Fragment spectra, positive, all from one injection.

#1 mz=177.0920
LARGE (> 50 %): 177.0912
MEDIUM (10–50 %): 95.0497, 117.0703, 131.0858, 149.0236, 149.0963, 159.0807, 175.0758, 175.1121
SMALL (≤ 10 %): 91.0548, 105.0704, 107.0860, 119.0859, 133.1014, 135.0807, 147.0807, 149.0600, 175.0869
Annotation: Composition C11H13O2+; not identified further. Confidence 1.00. Retention 293 s.
Assigned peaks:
91.0548: C7H7+
95.0497: C6H7O+
105.0704: C8H9+
107.0860: C8H11+
117.0703: C9H9+
119.0859: C9H11+
131.0858: C10H11+
133.1014: C10H13+
135.0807: C9H11O+
147.0807: C10H11O+
149.0600: C9H9O2+
149.0963: C10H13O+
159.0807: C11H11O+
177.0912: C11H13O2+ (precursor)

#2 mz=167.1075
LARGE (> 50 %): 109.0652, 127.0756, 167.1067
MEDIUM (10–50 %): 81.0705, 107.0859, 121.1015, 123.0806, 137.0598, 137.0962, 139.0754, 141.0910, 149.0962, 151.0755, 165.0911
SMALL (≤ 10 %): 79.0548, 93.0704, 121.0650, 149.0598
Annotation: Composition C10H15O2+; not identified further. Confidence 1.00. Retention 294 s.
Assigned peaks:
79.0548: C6H7+
81.0705: C6H9+
93.0704: C7H9+
107.0859: C8H11+
109.0652: C7H9O+
121.0650: C8H9O+
121.1015: C9H13+
123.0806: C8H11O+
127.0756: C7H11O2+
137.0598: C8H9O2+
137.0962: C9H13O+
139.0754: C8H11O2+
141.0910: C8H13O2+
149.0962: C10H13O+
151.0755: C9H11O2+
167.1067: C10H15O2+ (precursor)

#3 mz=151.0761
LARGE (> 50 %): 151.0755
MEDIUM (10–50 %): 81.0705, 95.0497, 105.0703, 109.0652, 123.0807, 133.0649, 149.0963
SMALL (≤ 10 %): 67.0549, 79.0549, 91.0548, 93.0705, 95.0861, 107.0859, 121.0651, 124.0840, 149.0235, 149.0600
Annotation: Composition C9H11O2+; not identified further. Confidence 1.00. Retention 294 s.
Assigned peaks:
67.0549: C5H7+
79.0549: C6H7+
81.0705: C6H9+
91.0548: C7H7+
93.0705: C7H9+
95.0497: C6H7O+
95.0861: C7H11+
105.0703: C8H9+
107.0859: C8H11+
109.0652: C7H9O+
121.0651: C8H9O+
123.0807: C8H11O+
133.0649: C9H9O+
151.0755: C9H11O2+ (precursor)

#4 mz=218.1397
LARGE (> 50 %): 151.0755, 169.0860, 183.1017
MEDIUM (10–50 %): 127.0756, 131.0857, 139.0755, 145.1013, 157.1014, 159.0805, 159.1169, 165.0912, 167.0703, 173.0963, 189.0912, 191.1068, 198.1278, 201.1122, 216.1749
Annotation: Composition C10H20NO4+; not identified further. Confidence 0.99. Retention 294 s.
Assigned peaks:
127.0756: C7H11O2+
139.0755: C8H11O2+
151.0755: C9H11O2+
165.0912: C10H13O2+
169.0860: C9H13O3+
183.1017: C10H15O3+
201.1122: C10H17O4+

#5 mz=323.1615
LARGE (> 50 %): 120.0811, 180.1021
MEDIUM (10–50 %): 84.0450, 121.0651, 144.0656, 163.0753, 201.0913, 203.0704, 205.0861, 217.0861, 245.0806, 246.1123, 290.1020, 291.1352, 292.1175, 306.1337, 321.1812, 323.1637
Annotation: Ion formula probably C16H23N2O5+. Confidence 0.87. Retention 294 s.
Assigned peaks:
84.0450: C4H6NO+
120.0811: C8H10N+
121.0651: C8H9O+
144.0656: C6H10NO3+
163.0753: C10H11O2+
180.1021: C10H14NO2+
201.0913: C13H13O2+
203.0704: C12H11O3+
205.0861: C12H13O3+
217.0861: C13H13O3+
245.0806: C14H13O4+
246.1123: C14H16NO3+
291.1352: C15H19N2O4+
292.1175: C15H18NO5+
306.1337: C16H20NO5+
323.1637: C16H23N2O5+ (precursor)

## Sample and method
Listed for the study as a whole: Synechococcus, environmental samples
Instrument: Q Exactive HF-X
Preparation in this study: Solid-phase extracted (PPL) marine DOM samples; LC-MS/MS on Q Exactive HF-X, positive ionisation, MS2 acquisition.
Method: positive mode, MS2, Q Exactive HF-X
Dataset: DOM Interlab-LCMS 2021 - lab 18
